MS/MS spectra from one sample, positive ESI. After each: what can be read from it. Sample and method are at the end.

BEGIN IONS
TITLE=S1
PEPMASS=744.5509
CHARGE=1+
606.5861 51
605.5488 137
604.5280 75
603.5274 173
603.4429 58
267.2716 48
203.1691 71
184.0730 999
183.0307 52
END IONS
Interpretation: Ion formula C41H79NO8P+; adduct and structure open. Class: Glycerophospholipids. Elutes at 558 s.
Peak formulas, by exact mass: 605.5488: C39H73O4+ (C2H6NO4P lost)

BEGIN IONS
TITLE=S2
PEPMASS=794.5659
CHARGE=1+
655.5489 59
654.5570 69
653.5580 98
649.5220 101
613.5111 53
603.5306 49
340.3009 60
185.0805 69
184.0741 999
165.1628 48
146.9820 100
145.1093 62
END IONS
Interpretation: Lipid PE 40:5 (C45H80NO8P, [M+H]+); chains and positions are not fixed. Elutes at 583 s.
Peak formulas, by exact mass: 654.5570: C39H77NO4P+ (C6H4O4 lost); 649.5220: C43H69O4+ (C2H12NO4P lost); 603.5306: C39H71O4+ (C6H10NO4P lost); 340.3009: C24H38N+; 185.0805: C9H13O4+; 165.1628: C12H21+

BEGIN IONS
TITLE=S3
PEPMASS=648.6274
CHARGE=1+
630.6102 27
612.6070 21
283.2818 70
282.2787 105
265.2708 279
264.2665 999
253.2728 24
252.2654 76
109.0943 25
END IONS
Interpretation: ceramide; Cer 18:1;O2/24:1; C42H81NO3; [M+H]+. Elutes at 614 s.
Peak formulas, by exact mass: 282.2787: C18H36NO+; 264.2665: C18H34N+

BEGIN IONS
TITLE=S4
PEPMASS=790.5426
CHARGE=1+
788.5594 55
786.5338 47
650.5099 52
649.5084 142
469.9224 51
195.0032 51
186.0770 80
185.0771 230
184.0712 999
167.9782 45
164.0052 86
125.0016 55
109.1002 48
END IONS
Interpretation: Ion formula C45H77NO8P+; adduct and structure open. Class: Glycerophospholipids. Elutes at 676 s.
Peak formulas, by exact mass: 109.1002: C8H13+

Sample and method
MS platform: maXis
Sample metadata: method: C18 reverse phase, ESI positive, maXis Impact HD; run type: blank
Title: Antibiotic Mice All Tissue
